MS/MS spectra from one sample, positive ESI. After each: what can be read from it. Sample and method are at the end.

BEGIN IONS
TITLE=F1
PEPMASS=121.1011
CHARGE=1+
121.1010 99 precursor
103.0541 11
97.0074 3
95.0489 2
94.0731 4
93.0698 100 C7H9+ (loss of C2H4)
91.0541 15 C7H7+ (loss of C2H6)
80.0576 2
79.0543 78 C6H7+ (loss of C3H6)
67.0545 38 C5H7+ (loss of C4H6)
55.0547 5 C4H7+ (loss of C5H6)
53.0390 3
END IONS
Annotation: Composition C9H13+; not identified further. Retention time: 2.7 min.

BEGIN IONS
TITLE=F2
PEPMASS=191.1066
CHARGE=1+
191.1063 79 precursor
173.0961 21 C12H13O+ (loss of H2O)
163.1115 100 C11H15O+ (loss of CO)
149.0957 34 C10H13O+ (loss of C2H2O)
147.0800 17 C10H11O+ (loss of C2H4O)
145.1009 55 C11H13+ (loss of CH2O2)
135.1165 23 C10H15+ (loss of C2O2)
131.0853 69 C10H11+ (loss of C2H4O2)
119.0853 14 C9H11+ (loss of C3H4O2)
107.0854 10 C8H11+ (loss of C4H4O2)
93.0697 12 C7H9+ (loss of C5H6O2)
91.0540 12 C7H7+
79.0542 13 C6H7+
67.0544 16 C5H7+
END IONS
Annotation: Composition C12H15O2+; not identified further. Retention time: 2.7 min.

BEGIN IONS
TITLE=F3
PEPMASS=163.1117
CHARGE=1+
163.1116 100 precursor
145.1010 15 C11H13+ (loss of H2O)
136.1199 2
135.1166 40 C10H15+ (loss of CO)
121.1011 4 C9H13+ (loss of C2H2O)
119.0854 31 C9H11+ (loss of C2H4O)
117.0699 4 C9H9+ (loss of C2H6O)
107.0854 19 C8H11+ (loss of C3H4O)
105.0697 2 C8H9+ (loss of C3H6O)
93.0698 26 C7H9+ (loss of C4H6O)
91.0542 6 C7H7+ (loss of C4H8O)
81.0700 7 C6H9+ (loss of C5H6O)
79.0543 18 C6H7+ (loss of C5H8O)
67.0545 7 C5H7+ (loss of C6H8O)
END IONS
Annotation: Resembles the [M+H-H2O]+ spectrum of 3-(2-methylpropyl)-3a,4,5,6-tetrahydro-2-benzofuran-1(3h)-one (CC(C)CC1OC(=O)C2=CCCCC21, m/z 177.1274); the precursor differs by -CH2. 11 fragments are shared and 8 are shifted. Ion formula C11H15O+. Treat the relationship as a lead only. Co-elutes with F2, which gives this ion as a fragment: possibly formed in the source. Retention time: 2.7 min.

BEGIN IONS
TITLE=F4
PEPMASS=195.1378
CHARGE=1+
195.1380 16 precursor
177.1270 14 C12H17O+ (loss of H2O)
149.1322 6 C11H17+ (loss of CH2O2)
137.0598 11 C8H9O2+ (loss of C4H10)
136.0473 15
135.1165 100 C10H15+ (loss of C2H4O2)
135.0437 41
133.1017 12 C10H13+ (loss of C2H6O2)
113.9634 14
107.0855 12 C8H11+ (loss of C4H8O2)
107.0492 5 C7H7O+ (loss of C5H12O)
93.0697 23 C7H9+
79.0544 21 C6H7+
58.0655 12
END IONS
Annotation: Composition C12H19O2+; not identified further. Retention time: 2.7 min.

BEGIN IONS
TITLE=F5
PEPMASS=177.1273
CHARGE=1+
177.1274 100 precursor
159.1169 24 C12H15+ (loss of H2O)
149.1327 13 C11H17+ (loss of CO)
145.0282 24
135.1167 26 C10H15+ (loss of C2H2O)
133.1010 52 C10H13+ (loss of C2H4O)
131.0853 24 C10H11+ (loss of C2H6O)
121.1010 19 C9H13+ (loss of C3H4O)
121.0647 8 C8H9O+ (loss of C4H8)
119.0492 13 C8H7O+ (loss of C4H10)
117.0696 13 C9H9+ (loss of C3H8O)
107.0853 22 C8H11+ (loss of C4H6O)
93.0699 19 C7H9+ (loss of C5H8O)
91.0542 21 C7H7+ (loss of C5H10O)
END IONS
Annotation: Composition C12H17O+; not identified further. Retention time: 2.7 min.

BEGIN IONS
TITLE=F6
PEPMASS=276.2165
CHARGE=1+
276.2162 100 precursor
259.2117 7
258.2052 51 C14H28NO3+ (loss of H2O)
233.0921 7
174.1123 9 C8H16NO3+
158.1541 7 C9H20NO+
141.1271 9 C9H17O+
106.0859 9 C4H12NO2+
100.0755 10 C5H10NO+
90.9488 5
88.0758 22 C4H10NO+
81.0702 8 C6H9+
70.0652 7 C4H8N+
55.0547 4 C4H7+
END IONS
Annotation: Composition C14H30NO4+; not identified further. Retention time: 2.7 min.

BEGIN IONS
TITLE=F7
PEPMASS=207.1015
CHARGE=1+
207.1006 59 precursor
189.0906 10 C12H13O2+ (loss of H2O)
179.1067 11 C11H15O2+ (loss of CO)
163.1115 12 C11H15O+ (loss of CO2)
161.0959 97 C11H13O+ (loss of CH2O2)
147.0802 25 C10H11O+ (loss of C2H4O2)
143.0853 26 C11H11+ (loss of CH2O2 + H2O)
133.1010 46 C10H13+ (loss of C2H2O3)
125.0596 13 C7H9O2+ (loss of C5H6O)
119.0854 100 C9H11+ (loss of C3H4O3)
117.0694 10 C9H9+ (loss of C3H6O3)
105.0698 33 C8H9+
91.0541 37 C7H7+
79.0544 9 C6H7+
END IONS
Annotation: Composition C12H15O3+; not identified further. Retention time: 2.7 min.

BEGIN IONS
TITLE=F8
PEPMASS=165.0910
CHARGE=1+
165.0907 13 precursor
147.0803 8 C10H11O+ (loss of H2O)
142.9664 13
137.0959 23 C9H13O+ (loss of CO)
120.0888 5
120.0807 6
119.0854 100 C9H11+ (loss of CH2O2)
93.0700 3
91.0541 30 C7H7+ (loss of C3H6O2)
67.0545 2
END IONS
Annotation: C10H13O2+; most likely C10H12O2 as [M+H]+. No structure assigned. Retention time: 2.7 min.

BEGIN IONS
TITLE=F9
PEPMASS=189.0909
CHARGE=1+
189.0905 60 precursor
171.0804 9 C12H11O+ (loss of H2O)
162.0547 20
161.0959 100 C11H13O+ (loss of CO)
145.1015 4
143.0856 36 C11H11+ (loss of CH2O2)
134.9163 3
133.1014 16 C10H13+ (loss of C2O2)
133.0644 5 C9H9O+ (loss of C3H4O)
128.0613 2
119.0857 3
117.0697 8 C9H9+ (loss of C3H4O2)
105.0698 11 C8H9+ (loss of C4H4O2)
91.0540 16 C7H7+ (loss of C5H6O2)
END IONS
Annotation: Composition C12H13O2+; not identified further. Retention time: 2.7 min.
Chance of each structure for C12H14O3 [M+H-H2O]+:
7-(5-oxocyclopenten-1-yl)hept-5-ynoic acid, O=C(O)CCCC#CCC1=CCCC1=O: 7%
9-butylidene-8,10-dioxatricyclo[4.3.1.01,6]dec-4-en-7-one, CCCC=C1OC(=O)C23C=CCCC12O3: 3%
other: 90%

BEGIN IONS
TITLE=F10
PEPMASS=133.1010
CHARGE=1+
133.1009 95 precursor
131.0853 5
106.0726 3
105.0697 100 C8H9+ (loss of C2H4)
92.0574 3
91.0541 95 C7H7+ (loss of C3H6)
90.9475 2
86.0962 3
79.0543 8 C6H7+ (loss of C4H6)
72.9372 3
67.0544 8 C5H7+ (loss of C5H6)
55.0547 2
END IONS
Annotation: Composition C10H13+; not identified further. Retention time: 2.7 min.

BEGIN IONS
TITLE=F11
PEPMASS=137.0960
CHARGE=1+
137.0959 100 precursor
119.0854 22 C9H11+ (loss of H2O)
114.9707 4
109.1010 6 C8H13+ (loss of CO)
109.0646 2 C7H9O+ (loss of C2H4)
96.0443 2
95.0853 5 C7H11+ (loss of C2H2O)
95.0489 6 C6H7O+ (loss of C3H6)
93.0697 10 C7H9+ (loss of C2H4O)
91.0541 23 C7H7+ (loss of C2H6O)
81.0699 4 C6H9+ (loss of C3H4O)
79.0542 3 C6H7+ (loss of C3H6O)
67.0544 8 C5H7+ (loss of C4H6O)
56.9652 2
END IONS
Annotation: Composition C9H13O+; not identified further. Retention time: 2.7 min.

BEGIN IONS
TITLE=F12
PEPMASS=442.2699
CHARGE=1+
442.2698 54 precursor
425.2472 6
294.2162 4
277.1903 6 C16H25N2O2+
220.1333 3
207.1201 5
206.1173 100 C12H16NO2+
205.1331 16 C12H17N2O+
149.0592 3
112.9634 3
107.0489 16 C7H7O+
100.9218 3
72.0809 38 C4H10N+
END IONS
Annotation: C25H36N3O4+; most likely C25H35N3O4 as [M+H]+. No structure assigned. Likely class: Phenols. Retention time: 2.8 min.
Chance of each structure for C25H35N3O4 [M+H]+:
NCCCCN(CCCNC(=O)CCc1ccc(O)cc1)C(=O)CCc1ccc(O)cc1 (in silico): 17%
O=C(CCc1ccc(O)cc1)NCCCCNCCCNC(=O)CCc1ccc(O)cc1 (in silico): 3%
other: 80%

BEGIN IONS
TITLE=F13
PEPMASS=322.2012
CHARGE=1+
322.2009 100 precursor
303.0279 4
222.1497 24
204.1379 40 C13H18NO+
101.0596 17 C5H9O2+
71.9501 3
55.0546 7 C4H7+
END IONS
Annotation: Composition C18H28NO4+; not identified further. Retention time: 2.8 min.

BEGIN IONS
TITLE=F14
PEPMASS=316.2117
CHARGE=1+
316.2107 41 precursor
298.2014 2
130.0861 100 C6H12NO2+
112.0754 38 C6H10NO+
101.0596 10 C5H9O2+
84.0807 27 C5H10N+
END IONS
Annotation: C16H30NO5+; most likely C16H29NO5 as [M+H]+. No structure assigned. Retention time: 2.8 min.

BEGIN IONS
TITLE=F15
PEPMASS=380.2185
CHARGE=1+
369.2408 4
215.1390 14 C10H19N2O3+
187.1438 100 C9H19N2O2+
142.1224 6 C8H16NO+
101.0708 6 C4H9N2O+
86.9640 3
86.0965 20 C5H12N+
74.0603 4
64.9404 3
61.0046 3
END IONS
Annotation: C19H30N3O5+; most likely C19H29N3O5 as [M+H]+. No structure assigned. Likely class: Polypeptides. Retention time: 2.8 min.
Chance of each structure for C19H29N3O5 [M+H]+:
Thr-Ile-Phe, CCC(C)C(NC(=O)C(N)C(C)O)C(=O)NC(Cc1ccccc1)C(=O)O: 44%
Thr-Leu-Phe, CC(C)CC(NC(=O)C(N)C(C)O)C(=O)NC(Cc1ccccc1)C(=O)O: 7%
other: 49%

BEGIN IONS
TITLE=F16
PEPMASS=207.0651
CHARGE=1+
207.0648 61 precursor
192.0414 25 C10H8O4+•
179.0705 8 C10H11O3+ (loss of CO)
176.0425 3
175.0386 100 C10H7O3+ (loss of CH4O)
164.0464 3
161.1324 2
157.0399 3
148.0482 3
147.0437 80 C9H7O2+ coumaroyl acylium
119.0489 88 C8H7O+ (loss of C3H4O3)
91.0541 40 C7H7+ benzyl/tropylium
END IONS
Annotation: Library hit: Sinapic acid; C11H12O5; [M+H-H2O]+; COc1cc(C=CC(=O)O)cc(OC)c1O. Belongs to Phenylpropanoids and polyketides / Cinnamic acids and derivatives. Retention time: 2.9 min.

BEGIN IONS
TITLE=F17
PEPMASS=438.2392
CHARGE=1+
438.2370 54 precursor
323.0918 12
292.2007 78 C16H26N3O2+
275.1748 27 C16H23N2O2+
256.0594 8
221.1288 7 C12H17N2O2+
204.1019 98 C12H14NO2+
201.0556 9
147.0438 100 C9H7O2+
141.0690 6
79.9057 5
76.9650 5
72.0809 27 C4H10N+
END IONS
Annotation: C25H31N3O4, [M+H]+: Dicoumaroyl Spermidine or an isomer (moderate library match). O=C(C=Cc1ccc(O)cc1)NCCCCNCCCNC(=O)C=Cc1ccc(O)cc1. Compound class: Benzene and substituted derivatives. Retention time: 2.9 min.

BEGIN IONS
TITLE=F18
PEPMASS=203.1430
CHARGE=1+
203.1428 37 precursor
185.1324 6 C14H17+ (loss of H2O)
160.1202 6
159.1166 100 C12H15+ (loss of C2H4O)
157.1011 6 C12H13+ (loss of C2H6O)
133.0643 2
119.0854 54 C9H11+ (loss of C5H8O)
END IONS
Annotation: Composition C14H19O+; not identified further. Retention time: 3.0 min.

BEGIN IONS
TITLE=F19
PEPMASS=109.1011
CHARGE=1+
109.1010 88 precursor
107.0855 3
87.0040 25
81.0699 27 C6H9+ (loss of C2H4)
79.0543 5 C6H7+ (loss of C2H6)
77.9988 3
72.9372 5
69.0699 5 C5H9+ (loss of C3H4)
67.0545 100 C5H7+ (loss of C3H6)
55.0548 6 C4H7+ (loss of C4H6)
END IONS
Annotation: Composition C8H13+; not identified further. Retention time: 3.0 min.

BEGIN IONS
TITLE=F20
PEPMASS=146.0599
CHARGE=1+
146.0598 29 precursor
128.9504 3
124.0149 3
123.9642 3
122.0190 18
119.0850 3
119.0678 4
119.0487 2
118.0648 100 C8H8N+ (loss of CO)
105.0697 3
97.0073 4
91.0542 9 C7H7+ (loss of C2HNO)
84.0806 2
END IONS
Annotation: Composition C9H8NO+; not identified further. Likely class: Indoles and derivatives. Retention time: 3.0 min.

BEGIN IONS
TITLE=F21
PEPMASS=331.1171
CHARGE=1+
313.1051 14
295.0954 13 C18H15O4+ (loss of 2 H2O)
277.0861 3
165.0544 13 C9H9O3+
161.0599 8 C10H9O2+
149.0595 100 C9H9O2+
123.0439 18 C7H7O2+
END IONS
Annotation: C18H19O6+; most likely C18H18O6 as [M+H]+. No structure assigned. Retention time: 3.0 min.
Chance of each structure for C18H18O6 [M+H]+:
3,4-bis[(3,4-dihydroxyphenyl)methyl]oxolan-2-one, O=C1OCC(Cc2ccc(O)c(O)c2)C1Cc1ccc(O)c(O)c1: 13%
O=C1OCC(Cc2cc(O)cc(O)c2)C1Cc1cc(O)cc(O)c1 (in silico): 6%
other: 81%

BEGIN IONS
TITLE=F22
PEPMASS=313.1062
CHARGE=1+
313.1062 17 precursor
295.0959 5 C18H15O4+ (loss of H2O)
261.1393 3
165.0546 15 C9H9O3+
149.0594 100 C9H9O2+
76.0359 3
END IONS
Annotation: C18H17O5+; most likely C18H16O5 as [M+H]+. No structure assigned. Retention time: 3.0 min.

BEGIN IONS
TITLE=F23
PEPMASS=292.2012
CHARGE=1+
292.2020 36 precursor
275.1744 16 C16H23N2O2+ (loss of NH3)
221.1283 7 C12H17N2O2+ (loss of C4H9N)
205.1043 4
204.1017 100 C12H14NO2+ (loss of C4H12N2)
167.0893 17
166.0859 82 C9H12NO2+
147.0437 39 C9H7O2+
72.0809 42 C4H10N+
65.9906 3
END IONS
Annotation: Composition C16H26N3O2+; not identified further. Retention time: 3.0 min.

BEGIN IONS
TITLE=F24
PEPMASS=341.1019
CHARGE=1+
323.0921 35 C19H15O5+ (loss of H2O)
310.2114 7
297.1106 43 C18H17O4+ (loss of CO2)
293.0380 7
291.0667 7
265.0848 100 C17H13O3+ (loss of C2H4O3)
263.0711 6 C17H11O3+ (loss of C2H6O3)
253.1898 6
250.0629 9
237.0908 39 C16H13O2+
208.0295 5
165.0558 6
122.9180 5
56.0506 5
END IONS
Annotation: C19H17O6+; most likely C19H16O6 as [M+H]+. No structure assigned. Retention time: 3.1 min.

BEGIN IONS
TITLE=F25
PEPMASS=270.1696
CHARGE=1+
270.1690 83 precursor
253.1616 6
252.1591 100 C14H22NO3+ (loss of H2O)
138.0916 6 C8H12NO+
128.0712 4 C6H10NO2+
110.0599 5 C6H8NO+
END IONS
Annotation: Best ion formula, uncertain: C14H24NO4+. Retention time: 3.1 min.

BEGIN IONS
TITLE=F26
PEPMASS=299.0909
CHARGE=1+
299.0899 100 precursor
282.0841 10
281.0801 61 C17H13O4+ (loss of H2O)
266.1512 6
266.0574 35 C16H10O4+•
256.2449 4
254.9891 5
253.0849 7 C16H13O3+ (loss of CH2O2)
224.7621 5
189.0551 6 C11H9O3+
161.0605 5
140.8223 5
123.0440 6 C7H7O2+
102.9758 5
END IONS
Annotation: Composition C17H15O5+; not identified further. Retention time: 3.2 min.

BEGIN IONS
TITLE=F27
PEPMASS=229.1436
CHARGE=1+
229.1441 33 precursor
173.1172 14 C9H17O3+ (loss of C3H4O)
109.1009 100 C8H13+
105.0689 6 C8H9+
95.9098 6
91.0542 8 C7H7+
81.0699 9 C6H9+
70.0653 10
67.0544 55 C5H7+
END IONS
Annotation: C12H21O4+; most likely C12H20O4 as [M+H]+. No structure assigned. Retention time: 3.2 min.

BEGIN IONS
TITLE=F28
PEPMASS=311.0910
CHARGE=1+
311.0907 85 precursor
293.0806 5 C18H13O4+ (loss of H2O)
281.9925 4
265.0844 17 C17H13O3+ (loss of CH2O2)
249.8952 3
248.0785 5
247.0749 100 C17H11O2+ (loss of CH2O2 + H2O)
219.0800 5 C16H11O+ (loss of C2H4O4)
211.0747 10 C14H11O2+
210.0656 3
152.0338 3
145.0651 3
124.0754 5
107.0491 5 C7H7O+
END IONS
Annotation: C18H15O5+; most likely C18H14O5 as [M+H]+. No structure assigned. Retention time: 3.2 min.

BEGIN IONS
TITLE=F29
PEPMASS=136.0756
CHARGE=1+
136.0758 100 precursor
119.0495 6 C8H7O+ (loss of NH3)
118.0649 45 C8H8N+ (loss of H2O)
107.0856 38
94.0653 8 C6H8N+ (loss of C2H2O)
93.0699 21 C7H9+ (loss of HNCO)
91.0543 32 C7H7+ (loss of CH3NO)
81.0702 6 C6H9+ (loss of C2HNO)
79.0544 8 C6H7+ (loss of C2H3NO)
67.0548 12 C5H7+ (loss of C3H3NO)
END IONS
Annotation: Composition C8H10NO+; not identified further. Retention time: 3.2 min.

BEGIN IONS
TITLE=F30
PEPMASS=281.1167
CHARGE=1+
281.1165 100 precursor
264.1093 3
263.1058 36 C18H15O2+ (loss of H2O)
239.1065 11 C16H15O2+ (loss of C2H2O)
235.1111 3
187.0750 31 C12H11O2+ (loss of C6H6O)
175.0748 3
161.0595 20 C10H9O2+
159.0800 4 C11H11O+
145.0646 17 C10H9O+
133.0645 25 C9H9O+
107.0490 85 C7H7O+
END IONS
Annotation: Composition C18H17O3+; not identified further. Retention time: 3.3 min.

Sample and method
Sample origin: Mus musculus
Mass spectrometer: Q Exactive
Preparation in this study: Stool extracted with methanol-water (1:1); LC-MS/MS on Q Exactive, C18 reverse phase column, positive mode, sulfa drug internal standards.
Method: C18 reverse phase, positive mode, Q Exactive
Material: stool
Extract: methanol-water (1:1)
Strain: C57BL/6N
Sleep: ad libitum
Treatment: MV
Time: post stress
Latitude and longitude as deposited: 42.06 N, 87.67 W
Project: ONR Primary - Stool
